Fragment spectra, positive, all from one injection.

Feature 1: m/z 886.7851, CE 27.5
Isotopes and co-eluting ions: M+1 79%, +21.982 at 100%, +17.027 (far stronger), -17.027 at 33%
"67.055","26" (C5H7+);
"69.070","34" (C5H9+);
"71.086","40" (C5H11+);
"81.070","56" (C6H9+);
"83.086","38" (C6H11+);
"91.951","33";
"95.086","66" (C7H11+);
"107.086","25" (C8H11+);
"109.102","49" (C8H13+);
"121.102","29" (C9H13+);
"133.102","26" (C10H13+);
"135.117","29" (C10H15+);
"264.269","100" (C18H34N+);
"565.519","58" (C36H69O4+)
ID: The ion is C56H104NO6+. Likely class: Glycerolipids. Retention 1253 s.

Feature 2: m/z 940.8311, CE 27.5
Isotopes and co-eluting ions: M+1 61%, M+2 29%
"67.055","62" (C5H7+);
"69.070","40" (C5H9+);
"81.070","90" (C6H9+);
"83.086","56" (C6H11+);
"95.086","100" (C7H11+);
"97.101","45" (C7H13+);
"109.102","62" (C8H13+);
"121.102","57" (C9H13+);
"123.117","39" (C9H15+);
"135.117","37" (C10H15+);
"599.505","40" (C39H67O4+);
"603.536","29" (C39H71O4+);
"641.553","63" (C42H73O4+);
"643.569","92" (C42H75O4+)
ID: Level 3: TG 57:5 | C60H106O6 | [M+NH4]+. Retention 1258 s.

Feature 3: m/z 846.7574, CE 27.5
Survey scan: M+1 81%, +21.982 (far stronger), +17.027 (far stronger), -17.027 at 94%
"71.086","35" (C5H11+);
"81.070","100" (C6H9+);
"83.086","32" (C6H11+);
"91.952","70";
"93.070","30" (C7H9+);
"95.086","66" (C7H11+);
"109.102","64" (C8H13+);
"121.102","42" (C9H13+);
"149.133","31" (C11H17+);
"371.292","29";
"549.486","59" (C35H65O4+);
"573.488","55" (C37H65O4+);
"575.508","51" (C37H67O4+);
"724.650","32" (C44H86NO6+)
ID: The ion is C53H100NO6+. Likely class: Glycerolipids. Retention 1259 s.

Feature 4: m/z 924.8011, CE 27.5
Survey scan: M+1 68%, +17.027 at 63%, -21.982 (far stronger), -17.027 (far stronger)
"67.055","47" (C5H7+);
"69.070","45" (C5H9+);
"71.086","54" (C5H11+);
"81.070","77" (C6H9+);
"83.086","54" (C6H11+);
"85.102","41" (C6H13+);
"93.070","33" (C7H9+);
"95.086","100" (C7H11+);
"97.101","32" (C7H13+);
"109.102","62" (C8H13+);
"121.102","38" (C9H13+);
"123.117","36" (C9H15+);
"577.521","65" (C37H69O4+);
"579.535","59" (C37H71O4+)
ID: Ion formula probably C59H106NO6+. Retention 1261 s.

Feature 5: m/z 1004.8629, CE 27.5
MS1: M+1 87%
"79.054","28" (C6H7+);
"81.070","96" (C6H9+);
"83.086","42" (C6H11+);
"91.054","28" (C7H7+);
"93.070","36" (C7H9+);
"95.086","100" (C7H11+);
"97.101","28" (C7H13+);
"107.086","34" (C8H11+);
"109.101","50" (C8H13+);
"121.101","64" (C9H13+);
"131.086","36" (C10H11+);
"135.117","52" (C10H15+);
"339.291","40" (C21H39O3+);
"629.548","35" (C41H73O4+)
ID: Level 3: TG 62:8 | C65H110O6 | [M+NH4]+. Retention 1261 s.

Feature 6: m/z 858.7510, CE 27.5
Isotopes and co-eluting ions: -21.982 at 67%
"71.086","31" (C5H11+);
"81.070","12" (C6H9+);
"83.086","8" (C6H11+);
"85.101","21" (C6H13+);
"91.950","19";
"97.102","9" (C7H13+);
"109.102","7" (C8H13+);
"303.771","7";
"387.305","8";
"579.523","9";
"601.507","14";
"602.509","8" (C36H69NNaO4+);
"792.819","7";
"858.754","100" (precursor)
ID: The ion is C52H101NNaO6+. Another ion of the same compound would help confirm this. Retention 1266 s.

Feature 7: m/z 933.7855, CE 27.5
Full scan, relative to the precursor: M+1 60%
"67.055","4" (C5H7+);
"81.070","5" (C6H9+);
"91.953","7";
"95.086","7" (C7H11+);
"109.102","4" (C8H13+);
"577.521","4";
"599.508","6" (C39H67O4+);
"621.492","3" (C39H66NaO4+);
"627.536","5";
"629.555","4";
"651.534","9";
"653.552","5";
"677.555","7" (C43H74NaO4+);
"933.791","100" (precursor)
ID: Likely formula C59H106O6 ([M+Na]+, ion C59H106NaO6+). Likely class: Glycerolipids. Retention 1274 s.

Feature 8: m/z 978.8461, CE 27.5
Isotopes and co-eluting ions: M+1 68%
"69.070","39" (C5H9+);
"71.086","40" (C5H11+);
"81.070","100" (C6H9+);
"83.086","57" (C6H11+);
"85.101","44" (C6H13+);
"91.948","57";
"91.954","56";
"93.070","49" (C7H9+);
"95.086","99" (C7H11+);
"97.102","67" (C7H13+);
"109.101","84" (C8H13+);
"121.102","53" (C9H13+);
"135.117","45" (C10H15+);
"633.577","64"
ID: The ion is C63H112NO6+. Likely class: Glycerolipids. Retention 1274 s.

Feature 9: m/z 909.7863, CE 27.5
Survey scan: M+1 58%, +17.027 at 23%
"69.070","4" (C5H9+);
"81.070","6" (C6H9+);
"83.086","5" (C6H11+);
"95.086","6" (C7H11+);
"97.102","5" (C7H13+);
"101.088","5";
"109.101","4" (C8H13+);
"577.520","10";
"599.503","13";
"605.552","11";
"627.534","11";
"631.569","9";
"653.550","12" (C41H74NaO4+);
"909.790","100" (precursor)
ID: Likely formula C57H106O6 ([M+Na]+, ion C57H106NaO6+). Likely class: Glycerolipids. Retention 1280 s.

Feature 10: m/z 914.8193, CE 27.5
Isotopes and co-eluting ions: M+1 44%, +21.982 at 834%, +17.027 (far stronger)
"67.054","48" (C5H7+);
"81.070","77" (C6H9+);
"83.086","59" (C6H11+);
"91.948","44";
"91.954","60";
"95.086","100" (C7H11+);
"97.102","65" (C7H13+);
"109.102","52" (C8H13+);
"111.117","37" (C8H15+);
"121.102","56" (C9H13+);
"135.117","53" (C10H15+);
"264.269","39" (C18H34N+);
"615.532","46" (C40H71O4+);
"632.562","42" (C40H74NO4+)
ID: The ion is C58H108NO6+. Likely class: Glycerolipids. Retention 1280 s.

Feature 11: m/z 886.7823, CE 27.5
"67.054","9" (C5H7+);
"71.086","89" (C5H11+);
"81.070","18" (C6H9+);
"83.086","12" (C6H11+);
"85.101","57" (C6H13+);
"91.951","22";
"95.086","15" (C7H11+);
"97.101","8" (C7H13+);
"109.102","17" (C8H13+);
"123.117","9" (C9H15+);
"580.528","8";
"589.558","44";
"599.504","19" (C37H68NaO4+);
"886.784","100" (precursor)
ID: The ion is C54H105NNaO6+. Another ion of the same compound would help confirm this. Retention 1285 s.

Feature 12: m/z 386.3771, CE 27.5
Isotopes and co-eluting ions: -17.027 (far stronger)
"71.086","16" (C5H11+);
"83.086","14" (C6H11+);
"91.949","12";
"97.102","10" (C7H13+);
"109.102","15" (C8H13+);
"121.102","12" (C9H13+);
"135.118","31" (C10H15+);
"147.118","34" (C11H15+);
"161.134","25" (C12H17+);
"175.149","11" (C13H19+);
"215.180","17" (C16H23+);
"243.213","11" (C18H27+);
"259.244","10" (C19H31+);
"369.352","100" (C27H45+)
ID: The ion is C27H48N+. Likely class: Steroids and steroid derivatives. Retention 1292 s.

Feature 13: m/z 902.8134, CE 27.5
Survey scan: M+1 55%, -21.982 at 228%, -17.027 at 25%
"67.055","11" (C5H7+);
"69.070","13" (C5H9+);
"81.070","23" (C6H9+);
"83.086","19" (C6H11+);
"95.086","31" (C7H11+);
"97.101","14" (C7H13+);
"109.101","18" (C8H13+);
"121.102","15" (C9H13+);
"123.117","14" (C9H15+);
"135.117","14" (C10H15+);
"265.254","21" (C18H33O+);
"601.517","12" (C39H69O4+);
"603.536","100" (C39H71O4+);
"605.548","16" (C39H73O4+)
ID: Likely formula C57H104O6 ([M+NH4]+, ion C57H108NO6+). Likely class: Glycerolipids. Retention 1294 s.

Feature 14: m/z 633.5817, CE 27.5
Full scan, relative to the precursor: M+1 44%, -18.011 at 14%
"57.070","92" (C4H9+);
"67.055","34" (C5H7+);
"69.070","63" (C5H9+);
"71.086","82" (C5H11+);
"81.070","65" (C6H9+);
"83.086","81" (C6H11+);
"85.102","61" (C6H13+);
"93.037","31";
"95.086","100" (C7H11+);
"97.102","73" (C7H13+);
"109.102","72" (C8H13+);
"111.117","28" (C8H15+);
"121.102","28" (C9H13+);
"123.117","24" (C9H15+)
ID: The ion is C41H77O4+. Likely class: Glycerolipids. Retention 1303 s.

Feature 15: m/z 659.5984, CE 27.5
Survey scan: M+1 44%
"57.070","57" (C4H9+);
"67.054","58" (C5H7+);
"69.070","42" (C5H9+);
"71.086","55" (C5H11+);
"81.070","90" (C6H9+);
"83.086","42" (C6H11+);
"85.101","41" (C6H13+);
"91.949","26";
"91.954","20";
"95.086","96" (C7H11+);
"97.102","32" (C7H13+);
"109.102","65" (C8H13+);
"123.117","34" (C9H15+);
"659.596","100" (precursor)
ID: Likely formula C43H80O5 ([M+H-H2O]+, ion C43H79O4+). Likely class: Glycerolipids. Retention 1305 s.

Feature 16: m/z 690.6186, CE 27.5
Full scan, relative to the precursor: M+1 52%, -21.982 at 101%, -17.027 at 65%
"71.086","8" (C5H11+);
"81.070","8" (C6H9+);
"83.086","9" (C6H11+);
"91.949","8";
"95.086","10" (C7H11+);
"109.102","14" (C8H13+);
"135.117","18" (C10H15+);
"147.117","25" (C11H15+);
"149.133","9" (C11H17+);
"161.133","25" (C12H17+);
"175.149","16" (C13H19+);
"215.181","8" (C16H23+);
"243.212","9" (C18H27+);
"369.352","100" (C27H45+)
ID: Lipid CE 20:4 (C47H76O2, [M+NH4]+); chains and positions are not fixed. Retention 1307 s.

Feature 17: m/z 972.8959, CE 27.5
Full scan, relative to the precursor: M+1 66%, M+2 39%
"69.070","30" (C5H9+);
"71.086","24" (C5H11+);
"81.070","75" (C6H9+);
"83.086","43" (C6H11+);
"85.101","25" (C6H13+);
"91.950","20";
"95.086","68" (C7H11+);
"97.101","37" (C7H13+);
"109.101","41" (C8H13+);
"123.117","33" (C9H15+);
"135.117","25" (C10H15+);
"601.521","81" (C39H69O4+);
"673.614","100" (C44H81O4+);
"675.630","88" (C44H83O4+)
ID: triacylglycerol; TG 59:3; C62H114O6; [M+NH4]+. Retention 1310 s.

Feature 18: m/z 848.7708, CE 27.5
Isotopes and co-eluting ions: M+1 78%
"71.086","100" (C5H11+);
"81.070","20" (C6H9+);
"83.086","25" (C6H11+);
"85.101","62" (C6H13+);
"91.948","32";
"91.954","60";
"95.085","32" (C7H11+);
"97.102","37" (C7H13+);
"109.102","26" (C8H13+);
"225.199","17";
"535.767","18";
"549.486","57" (C35H65O4+);
"575.505","35" (C37H67O4+);
"577.514","35"
ID: Ion formula probably C53H102NO6+. Retention 1311 s.

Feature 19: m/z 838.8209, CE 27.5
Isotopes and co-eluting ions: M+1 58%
"71.086","100" (C5H11+);
"83.086","7" (C6H11+);
"85.101","64" (C6H13+);
"91.952","9";
"95.086","7" (C7H11+);
"99.117","11" (C7H15+);
"105.852","5";
"109.102","8" (C8H13+);
"113.132","7" (C8H17+);
"230.147","6";
"336.399","5";
"523.475","9";
"565.560","24" (C37H73O3+);
"593.589","14" (C39H77O3+)
ID: Ion formula probably C53H108NO5+. Retention 1316 s.

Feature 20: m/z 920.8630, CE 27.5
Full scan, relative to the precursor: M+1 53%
"69.070","41" (C5H9+);
"71.086","64" (C5H11+);
"81.070","73" (C6H9+);
"83.086","58" (C6H11+);
"85.102","71" (C6H13+);
"95.086","100" (C7H11+);
"97.102","65" (C7H13+);
"109.102","71" (C8H13+);
"123.118","50" (C9H15+);
"577.520","67" (C37H69O4+);
"619.564","34" (C40H75O4+);
"621.584","95" (C40H77O4+);
"647.601","69" (C42H79O4+);
"649.615","40" (C42H81O4+)
ID: The ion is C58H114NO6+. Likely class: Glycerolipids. Retention 1316 s.

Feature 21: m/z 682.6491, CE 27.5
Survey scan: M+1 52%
"71.086","12" (C5H11+);
"81.070","11" (C6H9+);
"95.086","15" (C7H11+);
"109.102","17" (C8H13+);
"135.117","24" (C10H15+);
"147.117","30" (C11H15+);
"149.133","15" (C11H17+);
"161.133","31" (C12H17+);
"175.148","16" (C13H19+);
"189.164","12" (C14H21+);
"243.212","14" (C18H27+);
"301.289","10" (C22H37+);
"369.354","21" (C27H45+);
"383.368","100" (C28H47+)
ID: SE 28:1/18:1, CCCCCCCCC=CCCCCCCCC(=O)OC1CCC2(C)C(=CCC3C2CCC2(C)C(C(C)CCC(C)C(C)C)CCC32)C1 or a close isomer (C46H80O2, [M+NH4]+). Likely class: Steroids and steroid derivatives. Retention 1322 s.
Possible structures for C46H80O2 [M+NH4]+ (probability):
SE 28:1/18:1, CCCCCCCCC=CCCCCCCCC(=O)OC1CCC2(C)C(=CCC3C2CCC2(C)C(C(C)CCC(C)C(C)C)CCC32)C1: 0.12
CCCCCCCCCC=CCCCCCC(=O)OC1CCC2(C)C(=CCC3C2CCC2(C)C(C(C)CCC(CC)C(C)C)CCC32)C1: 0.04
something else: 0.84

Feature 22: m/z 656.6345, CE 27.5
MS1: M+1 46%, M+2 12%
"81.070","18" (C6H9+);
"91.953","27";
"95.086","17" (C7H11+);
"109.101","21" (C8H13+);
"135.117","38" (C10H15+);
"147.117","33" (C11H15+);
"149.133","18" (C11H17+);
"161.133","30" (C12H17+);
"175.149","13" (C13H19+);
"229.196","12" (C17H25+);
"257.229","11" (C19H29+);
"259.242","12" (C19H31+);
"369.352","100" (C27H45+);
"383.369","21" (C28H47+)
ID: cholesteryl ester; CE 17:0; C44H78O2; [M+NH4]+. Retention 1328 s.

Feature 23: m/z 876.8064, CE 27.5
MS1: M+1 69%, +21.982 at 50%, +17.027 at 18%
"69.070","21" (C5H9+);
"71.086","31" (C5H11+);
"81.070","22" (C6H9+);
"83.086","34" (C6H11+);
"91.950","49";
"95.086","45" (C7H11+);
"97.102","33" (C7H13+);
"135.117","23" (C10H15+);
"243.301","19";
"265.254","26" (C18H33O+);
"307.365","19";
"374.105","18";
"577.520","100" (C37H69O4+);
"603.534","75" (C39H71O4+)
ID: Ion formula probably C55H106NO6+. Retention 1349 s.

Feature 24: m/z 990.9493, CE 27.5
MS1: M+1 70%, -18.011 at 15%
"71.086","61" (C5H11+);
"81.070","54" (C6H9+);
"83.086","61" (C6H11+);
"85.101","40" (C6H13+);
"95.086","93" (C7H11+);
"97.102","50" (C7H13+);
"109.102","60" (C8H13+);
"467.411","68" (C29H55O4+);
"495.441","40" (C31H59O4+);
"605.552","45" (C39H73O4+);
"691.661","100" (C45H87O4+);
"717.676","76" (C47H89O4+);
"745.706","45" (C49H93O4+);
"773.742","55" (C51H97O4+)
ID: Ion formula probably C63H124NO6+. Retention 1353 s.

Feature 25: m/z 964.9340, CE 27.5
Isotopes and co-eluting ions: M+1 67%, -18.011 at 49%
"71.086","54" (C5H11+);
"81.070","29" (C6H9+);
"83.086","32" (C6H11+);
"85.101","32" (C6H13+);
"91.948","30";
"91.955","35";
"95.086","61" (C7H11+);
"97.102","32" (C7H13+);
"109.102","43" (C8H13+);
"123.117","30" (C9H15+);
"551.505","45" (C35H67O4+);
"579.531","54";
"663.632","55" (C43H83O4+);
"691.663","100" (C45H87O4+)
ID: Ion formula probably C61H122NO6+. Retention 1356 s.

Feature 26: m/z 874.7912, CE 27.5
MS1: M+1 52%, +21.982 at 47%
"67.055","35" (C5H7+);
"71.086","24" (C5H11+);
"72.992","21" (C2HO3+);
"81.070","31" (C6H9+);
"83.086","41" (C6H11+);
"91.952","74";
"95.086","35" (C7H11+);
"109.101","46" (C8H13+);
"110.925","25";
"575.505","100" (C37H67O4+);
"577.517","100" (C37H69O4+);
"601.518","35" (C39H69O4+);
"751.143","33";
"766.108","26"
ID: Likely formula C55H100O6 ([M+NH4]+, ion C55H104NO6+). Likely class: Glycerolipids. Retention 1376 s.

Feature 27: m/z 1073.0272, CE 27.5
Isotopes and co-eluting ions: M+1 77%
"81.070","42" (C6H9+);
"83.086","47" (C6H11+);
"91.949","53";
"91.955","31";
"95.086","62" (C7H11+);
"97.102","39" (C7H13+);
"109.102","61" (C8H13+);
"111.117","26" (C8H15+);
"123.117","25" (C9H15+);
"549.486","55";
"577.518","65";
"773.742","100" (C51H97O4+);
"799.757","70" (C53H99O4+);
"827.781","25" (C55H103O4+)
ID: Likely formula C69H130O6 ([M+NH4]+, ion C69H134NO6+). Likely class: Glycerolipids. Retention 1386 s.

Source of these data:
Mass spectrometer: Thermo Q Exactive Orbitrap
Sample: run type: pooled QC; material: Blood (plasma); chromatography: Reversed phase; Thermo Acclaim C30 (150 x 2.1mm,3um)
Data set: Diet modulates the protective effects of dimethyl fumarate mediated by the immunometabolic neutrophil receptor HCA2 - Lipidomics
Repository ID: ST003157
